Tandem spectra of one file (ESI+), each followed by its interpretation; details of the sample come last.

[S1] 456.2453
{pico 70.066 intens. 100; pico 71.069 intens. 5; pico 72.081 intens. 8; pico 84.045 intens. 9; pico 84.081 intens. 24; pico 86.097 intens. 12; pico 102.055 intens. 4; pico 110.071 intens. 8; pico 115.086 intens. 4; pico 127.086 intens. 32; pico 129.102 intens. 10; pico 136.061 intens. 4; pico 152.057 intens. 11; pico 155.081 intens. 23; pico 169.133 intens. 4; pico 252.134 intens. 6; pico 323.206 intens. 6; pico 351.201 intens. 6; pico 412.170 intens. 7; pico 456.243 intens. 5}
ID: Ion C20H34N5O7+, likely [M+H]+ of C20H33N5O7; structure open. Class: Polypeptides. Confidence 0.97. Retention time: 1.2 min.
Ranked candidates for C20H33N5O7 [M+H]+: 0.22 CC(C)C(NC(=O)C1CCCN1C(=O)C1CCCN1C(=O)CN)C(=O)NC(CO)C(=O)O (in silico) | 0.78 other

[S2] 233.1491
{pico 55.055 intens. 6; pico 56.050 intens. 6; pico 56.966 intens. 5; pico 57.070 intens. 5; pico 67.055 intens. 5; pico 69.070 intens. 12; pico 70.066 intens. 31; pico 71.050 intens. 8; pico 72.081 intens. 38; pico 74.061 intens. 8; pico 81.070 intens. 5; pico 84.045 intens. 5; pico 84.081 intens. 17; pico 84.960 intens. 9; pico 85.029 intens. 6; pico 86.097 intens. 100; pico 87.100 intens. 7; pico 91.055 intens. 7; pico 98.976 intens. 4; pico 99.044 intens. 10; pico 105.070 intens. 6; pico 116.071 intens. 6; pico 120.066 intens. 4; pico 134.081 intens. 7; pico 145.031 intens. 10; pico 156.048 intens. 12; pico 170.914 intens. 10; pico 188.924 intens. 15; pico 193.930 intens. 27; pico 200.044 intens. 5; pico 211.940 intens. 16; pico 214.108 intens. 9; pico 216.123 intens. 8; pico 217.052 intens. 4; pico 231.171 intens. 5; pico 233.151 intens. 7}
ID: The ion is C10H21N2O4+. Class: Carboxylic acids and derivatives. Confidence 0.99. Retention time: 1.3 min.

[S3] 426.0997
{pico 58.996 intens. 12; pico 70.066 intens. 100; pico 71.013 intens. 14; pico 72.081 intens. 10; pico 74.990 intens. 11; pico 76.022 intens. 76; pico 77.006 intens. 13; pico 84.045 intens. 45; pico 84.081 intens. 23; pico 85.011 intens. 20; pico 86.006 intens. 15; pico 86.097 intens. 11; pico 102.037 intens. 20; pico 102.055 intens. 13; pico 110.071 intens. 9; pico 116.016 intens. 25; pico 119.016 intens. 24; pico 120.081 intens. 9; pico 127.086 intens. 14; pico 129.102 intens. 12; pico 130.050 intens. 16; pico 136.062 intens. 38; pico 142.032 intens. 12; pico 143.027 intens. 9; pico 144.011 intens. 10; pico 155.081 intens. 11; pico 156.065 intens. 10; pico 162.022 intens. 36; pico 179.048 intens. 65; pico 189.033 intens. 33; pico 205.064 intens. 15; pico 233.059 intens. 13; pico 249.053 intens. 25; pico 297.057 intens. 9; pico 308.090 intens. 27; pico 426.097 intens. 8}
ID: Ion C14H24N3O8S2+, likely [M+H]+ of C14H23N3O8S2; structure open. Confidence 0.91. Retention time: 1.4 min.
Ranked candidates for C14H23N3O8S2 [M+H]+: 0.22 CSC(CC(=O)O)SCC(NC(=O)CCC(N)C(=O)O)C(=O)NCC(=O)O (in silico) | 0.78 other

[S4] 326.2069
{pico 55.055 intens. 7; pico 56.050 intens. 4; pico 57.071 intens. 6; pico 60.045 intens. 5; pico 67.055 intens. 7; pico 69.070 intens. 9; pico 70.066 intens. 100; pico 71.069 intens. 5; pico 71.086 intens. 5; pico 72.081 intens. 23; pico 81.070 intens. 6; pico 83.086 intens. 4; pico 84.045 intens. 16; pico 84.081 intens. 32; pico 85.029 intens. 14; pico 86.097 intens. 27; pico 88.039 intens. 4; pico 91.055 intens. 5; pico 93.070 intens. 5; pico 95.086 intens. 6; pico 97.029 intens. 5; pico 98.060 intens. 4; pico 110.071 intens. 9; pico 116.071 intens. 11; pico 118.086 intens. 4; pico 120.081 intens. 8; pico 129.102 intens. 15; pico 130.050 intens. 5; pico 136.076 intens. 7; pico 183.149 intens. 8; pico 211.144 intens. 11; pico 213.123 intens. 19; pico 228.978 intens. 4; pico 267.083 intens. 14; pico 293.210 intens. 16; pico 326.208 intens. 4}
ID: Ion C16H28N3O4+, likely [M+H]+ of C16H27N3O4; structure open. Confidence 0.99. Retention time: 1.4 min.
Ranked candidates for C16H27N3O4 [M+H]+: 0.21 Ile-Pro-Pro, CCC(C)C(N)C(=O)N1CCCC1C(=O)N1CCCC1C(=O)O | 0.20 Leu-Pro-Pro, CC(C)CC(N)C(=O)N1CCCC1C(=O)N1CCCC1C(=O)O | 0.59 other

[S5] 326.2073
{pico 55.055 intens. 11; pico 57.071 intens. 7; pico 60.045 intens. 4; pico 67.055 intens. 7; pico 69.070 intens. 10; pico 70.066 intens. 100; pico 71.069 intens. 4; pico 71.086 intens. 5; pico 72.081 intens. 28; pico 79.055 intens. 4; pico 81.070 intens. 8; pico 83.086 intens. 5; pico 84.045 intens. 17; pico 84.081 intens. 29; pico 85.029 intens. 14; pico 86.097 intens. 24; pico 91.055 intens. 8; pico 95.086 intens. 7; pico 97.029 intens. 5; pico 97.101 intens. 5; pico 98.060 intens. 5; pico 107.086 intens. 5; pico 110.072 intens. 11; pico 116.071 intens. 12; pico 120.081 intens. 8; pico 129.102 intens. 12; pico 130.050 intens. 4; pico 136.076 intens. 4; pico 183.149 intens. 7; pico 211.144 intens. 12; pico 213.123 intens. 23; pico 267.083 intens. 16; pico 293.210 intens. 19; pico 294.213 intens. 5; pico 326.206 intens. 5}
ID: Ion C16H28N3O4+, likely [M+H]+ of C16H27N3O4; structure open. Confidence 0.99. Retention time: 1.7 min.
Ranked candidates for C16H27N3O4 [M+H]+: 0.21 Ile-Pro-Pro, CCC(C)C(N)C(=O)N1CCCC1C(=O)N1CCCC1C(=O)O | 0.20 Leu-Pro-Pro, CC(C)CC(N)C(=O)N1CCCC1C(=O)N1CCCC1C(=O)O | 0.59 other

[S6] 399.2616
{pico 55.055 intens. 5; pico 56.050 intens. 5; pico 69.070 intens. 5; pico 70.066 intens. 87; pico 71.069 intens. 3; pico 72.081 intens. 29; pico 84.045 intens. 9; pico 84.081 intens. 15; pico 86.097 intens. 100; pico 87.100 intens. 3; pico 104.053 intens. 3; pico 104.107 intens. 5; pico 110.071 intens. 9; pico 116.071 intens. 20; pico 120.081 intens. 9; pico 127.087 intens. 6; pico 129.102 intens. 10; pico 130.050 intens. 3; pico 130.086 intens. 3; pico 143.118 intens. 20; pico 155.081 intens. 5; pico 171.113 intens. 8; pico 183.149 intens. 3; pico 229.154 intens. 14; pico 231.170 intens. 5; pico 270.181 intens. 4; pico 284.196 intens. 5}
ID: Ion C19H35N4O5+, likely [M+H]+ of C19H34N4O5; structure open. Class: Polypeptides. Confidence 0.97. Retention time: 2.3 min.
Ranked candidates for C19H34N4O5 [M+H]+: 0.07 CCC(C)C(NC(=O)CN)C(=O)NC(C(=O)N1CCCC1C(=O)O)C(C)CC (in silico) | 0.06 CCC(C)C(NC(=O)CN)C(=O)NC(CC(C)C)C(=O)N1CCCC1C(=O)O (in silico) | 0.87 other

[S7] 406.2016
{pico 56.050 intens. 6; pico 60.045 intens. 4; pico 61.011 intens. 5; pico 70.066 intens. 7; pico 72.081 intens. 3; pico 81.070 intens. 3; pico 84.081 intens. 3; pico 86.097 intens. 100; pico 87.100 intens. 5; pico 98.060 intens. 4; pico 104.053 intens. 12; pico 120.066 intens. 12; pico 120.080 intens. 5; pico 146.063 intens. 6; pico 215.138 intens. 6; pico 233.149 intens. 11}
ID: Ion C17H32N3O6S+, likely [M+H]+ of C17H31N3O6S; structure open. Class: Carboxylic acids and derivatives. Confidence 0.97. Retention time: 2.4 min.
Ranked candidates for C17H31N3O6S [M+H]+: 0.17 COC(=O)C(CO)NC(=O)C(CC(C)C)NC(=O)C(CCSC)NC(C)=O (in silico) | 0.83 other

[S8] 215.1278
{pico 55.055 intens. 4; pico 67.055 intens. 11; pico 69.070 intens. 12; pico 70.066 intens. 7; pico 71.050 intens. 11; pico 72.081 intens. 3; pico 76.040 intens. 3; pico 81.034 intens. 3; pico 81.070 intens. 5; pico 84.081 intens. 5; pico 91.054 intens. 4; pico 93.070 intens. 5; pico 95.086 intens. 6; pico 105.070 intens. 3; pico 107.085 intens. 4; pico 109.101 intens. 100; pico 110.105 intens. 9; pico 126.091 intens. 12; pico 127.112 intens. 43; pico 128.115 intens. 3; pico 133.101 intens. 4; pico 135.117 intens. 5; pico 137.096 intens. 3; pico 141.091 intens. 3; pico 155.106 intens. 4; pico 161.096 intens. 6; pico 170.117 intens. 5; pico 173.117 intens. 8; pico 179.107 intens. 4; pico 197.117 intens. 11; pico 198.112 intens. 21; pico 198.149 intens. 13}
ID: The ion is C11H19O4+. Confidence 0.91. Retention time: 2.4 min.

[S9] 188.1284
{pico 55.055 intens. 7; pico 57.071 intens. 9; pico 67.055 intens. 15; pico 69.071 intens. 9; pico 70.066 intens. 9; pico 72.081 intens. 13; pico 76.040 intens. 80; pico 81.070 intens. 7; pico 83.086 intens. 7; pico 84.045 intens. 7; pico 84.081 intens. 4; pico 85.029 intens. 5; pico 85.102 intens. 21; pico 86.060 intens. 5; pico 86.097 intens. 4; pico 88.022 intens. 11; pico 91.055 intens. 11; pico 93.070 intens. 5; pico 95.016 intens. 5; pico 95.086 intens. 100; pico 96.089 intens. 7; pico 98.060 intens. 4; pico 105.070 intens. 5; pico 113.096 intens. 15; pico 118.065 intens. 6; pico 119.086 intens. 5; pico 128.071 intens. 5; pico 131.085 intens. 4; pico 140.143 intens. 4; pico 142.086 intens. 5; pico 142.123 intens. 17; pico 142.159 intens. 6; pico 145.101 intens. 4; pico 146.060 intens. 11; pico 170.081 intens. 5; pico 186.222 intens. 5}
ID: Ion C9H18NO3+, likely [M+H]+ of C9H17NO3; structure open. Confidence 0.88. Retention time: 2.5 min.

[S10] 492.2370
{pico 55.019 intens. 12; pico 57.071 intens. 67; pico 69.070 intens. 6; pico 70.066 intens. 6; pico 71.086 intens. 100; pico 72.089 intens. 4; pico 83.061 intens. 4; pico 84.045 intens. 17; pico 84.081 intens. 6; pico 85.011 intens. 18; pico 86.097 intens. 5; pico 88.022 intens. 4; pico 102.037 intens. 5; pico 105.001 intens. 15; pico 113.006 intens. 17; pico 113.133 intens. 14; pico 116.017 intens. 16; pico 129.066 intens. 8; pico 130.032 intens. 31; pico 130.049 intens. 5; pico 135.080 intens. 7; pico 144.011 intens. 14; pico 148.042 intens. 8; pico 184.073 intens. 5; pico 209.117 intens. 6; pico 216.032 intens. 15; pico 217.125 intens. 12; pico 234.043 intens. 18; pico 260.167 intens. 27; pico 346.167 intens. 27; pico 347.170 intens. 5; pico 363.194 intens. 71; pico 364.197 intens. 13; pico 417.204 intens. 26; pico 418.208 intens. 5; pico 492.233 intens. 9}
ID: Ion C21H38N3O8S+, likely [M+H]+ of C21H37N3O8S; structure open. Class: Carboxylic acids and derivatives. Confidence 0.96. Retention time: 2.6 min.
Ranked candidates for C21H37N3O8S [M+H]+: 0.13 CCCCC(CC)COC(=O)CCSCC(NC(=O)CCC(N)C(=O)O)C(=O)NCC(=O)O (in silico) | 0.04 CCCCCCCCOC(=O)CCSCC(NC(=O)CCC(N)C(=O)O)C(=O)NCC(=O)O (in silico) | 0.83 other

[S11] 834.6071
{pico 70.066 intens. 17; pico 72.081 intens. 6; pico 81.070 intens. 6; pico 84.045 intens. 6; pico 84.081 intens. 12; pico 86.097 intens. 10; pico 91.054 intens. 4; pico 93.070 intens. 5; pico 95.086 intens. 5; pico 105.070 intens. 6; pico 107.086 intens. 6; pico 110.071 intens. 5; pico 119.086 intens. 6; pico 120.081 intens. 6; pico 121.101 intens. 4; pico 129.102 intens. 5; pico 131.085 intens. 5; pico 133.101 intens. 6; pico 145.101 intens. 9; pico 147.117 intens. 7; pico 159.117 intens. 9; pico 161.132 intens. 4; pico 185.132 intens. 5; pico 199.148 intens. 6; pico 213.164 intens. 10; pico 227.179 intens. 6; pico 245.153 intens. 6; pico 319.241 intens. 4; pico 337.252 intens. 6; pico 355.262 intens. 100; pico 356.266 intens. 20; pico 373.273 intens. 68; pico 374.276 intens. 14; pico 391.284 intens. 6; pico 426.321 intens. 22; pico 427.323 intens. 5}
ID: The ion is C48H84NO10+. Confidence 0.95. Retention time: 2.7 min.

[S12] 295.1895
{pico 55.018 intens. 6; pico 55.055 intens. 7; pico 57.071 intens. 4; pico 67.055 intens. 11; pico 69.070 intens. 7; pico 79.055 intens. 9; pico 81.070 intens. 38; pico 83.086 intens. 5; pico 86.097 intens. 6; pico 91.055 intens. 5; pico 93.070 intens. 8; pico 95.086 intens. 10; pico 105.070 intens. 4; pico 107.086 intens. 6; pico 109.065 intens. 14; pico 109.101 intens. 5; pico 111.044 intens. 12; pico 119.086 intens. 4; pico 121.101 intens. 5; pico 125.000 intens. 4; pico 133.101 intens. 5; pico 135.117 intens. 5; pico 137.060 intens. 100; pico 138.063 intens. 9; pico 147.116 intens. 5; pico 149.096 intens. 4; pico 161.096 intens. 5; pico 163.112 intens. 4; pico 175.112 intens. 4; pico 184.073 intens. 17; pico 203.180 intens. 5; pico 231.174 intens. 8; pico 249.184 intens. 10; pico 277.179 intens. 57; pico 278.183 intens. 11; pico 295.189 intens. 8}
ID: The ion is C17H27O4+. Confidence 0.99. Retention time: 2.7 min.

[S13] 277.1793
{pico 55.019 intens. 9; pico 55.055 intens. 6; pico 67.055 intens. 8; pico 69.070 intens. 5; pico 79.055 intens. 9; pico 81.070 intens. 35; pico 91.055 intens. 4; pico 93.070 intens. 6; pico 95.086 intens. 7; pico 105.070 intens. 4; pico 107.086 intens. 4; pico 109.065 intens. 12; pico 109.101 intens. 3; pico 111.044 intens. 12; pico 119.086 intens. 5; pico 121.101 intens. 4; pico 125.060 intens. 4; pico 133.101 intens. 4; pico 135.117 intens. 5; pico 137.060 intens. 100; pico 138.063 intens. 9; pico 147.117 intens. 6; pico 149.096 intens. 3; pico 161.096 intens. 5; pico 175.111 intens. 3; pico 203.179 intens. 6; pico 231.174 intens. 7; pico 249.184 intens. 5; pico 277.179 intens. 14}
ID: The ion is C17H25O3+. Confidence 1.00. May be an in-source fragment of S12. Retention time: 2.7 min.

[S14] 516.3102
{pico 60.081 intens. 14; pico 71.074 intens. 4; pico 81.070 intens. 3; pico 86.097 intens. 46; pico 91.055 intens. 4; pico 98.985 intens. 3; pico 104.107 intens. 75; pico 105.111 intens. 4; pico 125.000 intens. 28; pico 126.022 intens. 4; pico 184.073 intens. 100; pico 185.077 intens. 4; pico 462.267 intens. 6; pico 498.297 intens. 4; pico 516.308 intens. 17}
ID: [M+H]+ of LPC 18:4, C26H46NO7P (rule-based lipid annotation). Retention time: 2.8 min.

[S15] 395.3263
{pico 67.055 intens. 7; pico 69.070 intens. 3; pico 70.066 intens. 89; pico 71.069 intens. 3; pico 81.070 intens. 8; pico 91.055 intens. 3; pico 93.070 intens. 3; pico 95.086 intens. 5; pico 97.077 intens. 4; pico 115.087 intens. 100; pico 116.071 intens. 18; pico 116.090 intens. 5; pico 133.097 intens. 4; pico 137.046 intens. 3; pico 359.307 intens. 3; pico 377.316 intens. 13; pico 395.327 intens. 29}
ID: Ion C23H43N2O3+, likely [M+H]+ of C23H42N2O3; structure open. Class: Carboxylic acids and derivatives. Confidence 0.97. Retention time: 2.8 min.

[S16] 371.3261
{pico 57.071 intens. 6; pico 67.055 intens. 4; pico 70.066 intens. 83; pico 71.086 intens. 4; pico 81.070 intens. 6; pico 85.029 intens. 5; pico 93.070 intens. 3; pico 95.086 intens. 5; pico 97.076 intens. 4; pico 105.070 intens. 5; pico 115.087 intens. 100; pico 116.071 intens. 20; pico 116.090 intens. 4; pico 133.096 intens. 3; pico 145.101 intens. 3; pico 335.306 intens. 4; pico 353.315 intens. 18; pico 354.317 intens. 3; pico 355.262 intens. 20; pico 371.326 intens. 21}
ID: [M+H]+ of C21H42N2O3. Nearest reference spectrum Ornithine-C16:0, CCCCCCCCCCCCCCCC(=O)NC(CCCN)C(=O)O; the fit is partial, so an isomer is as likely. Chain isomers are possible. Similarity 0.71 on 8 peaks. Retention time: 2.8 min.

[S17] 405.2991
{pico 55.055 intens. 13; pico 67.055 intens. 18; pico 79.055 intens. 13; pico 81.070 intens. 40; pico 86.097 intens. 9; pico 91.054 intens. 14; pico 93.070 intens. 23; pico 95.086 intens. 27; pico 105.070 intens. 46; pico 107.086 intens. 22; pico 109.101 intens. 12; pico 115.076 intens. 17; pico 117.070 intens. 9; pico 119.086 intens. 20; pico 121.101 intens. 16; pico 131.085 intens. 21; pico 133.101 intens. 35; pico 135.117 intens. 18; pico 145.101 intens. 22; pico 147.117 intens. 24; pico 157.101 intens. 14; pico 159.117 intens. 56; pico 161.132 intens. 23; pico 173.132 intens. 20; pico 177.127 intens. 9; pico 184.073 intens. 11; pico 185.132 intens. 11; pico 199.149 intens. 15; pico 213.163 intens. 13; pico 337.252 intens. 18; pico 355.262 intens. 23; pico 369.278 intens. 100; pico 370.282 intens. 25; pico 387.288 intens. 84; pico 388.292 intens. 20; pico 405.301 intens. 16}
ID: COC(=O)CCC(C)C1CCC2C3CC(=O)C4CC(O)CCC4(C)C3CCC12C or a close isomer (C25H40O4, [M+H]+). Class: Steroids and steroid derivatives. Confidence 0.90. Retention time: 2.8 min.
Ranked candidates for C25H40O4 [M+H]+: 0.18 COC(=O)CCC(C)C1CCC2C3CC(=O)C4CC(O)CCC4(C)C3CCC12C | 0.11 COC(=O)CCC(C)C1CCC2C3C(=O)CC4CC(O)CCC4(C)C3CCC12C | 0.06 COC(=O)CCC(C)C1CCC2C3CCC4CC(O)CCC4(C)C34OC4CC12C | 0.03 COC(=O)CCC(C)C1CCC2C3CCC4COC(=O)CCC4(C)C3CCC12C | 0.03 COC(=O)CCC(C)C1CCC2C3CCC4CC(=O)CCC4(C)C3CC(O)C12C | 0.59 other

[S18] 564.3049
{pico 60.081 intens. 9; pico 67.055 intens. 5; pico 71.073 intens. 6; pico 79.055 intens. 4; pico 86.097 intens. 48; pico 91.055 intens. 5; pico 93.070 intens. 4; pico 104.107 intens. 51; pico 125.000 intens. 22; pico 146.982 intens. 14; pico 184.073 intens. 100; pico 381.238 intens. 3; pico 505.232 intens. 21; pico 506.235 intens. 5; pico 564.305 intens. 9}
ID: The ion is C28H48NNaO7P+. Class: Glycerophospholipids. Confidence 0.98. Retention time: 2.8 min.

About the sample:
Source: Mus musculus
Acquired on: Q Exactive Plus
Strain: C3H/HeJ
Method: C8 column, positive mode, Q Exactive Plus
Health: acute Chagas disease
Treatment: infected, benznidazole
Time: 17 days after infection
Material: liver
Study: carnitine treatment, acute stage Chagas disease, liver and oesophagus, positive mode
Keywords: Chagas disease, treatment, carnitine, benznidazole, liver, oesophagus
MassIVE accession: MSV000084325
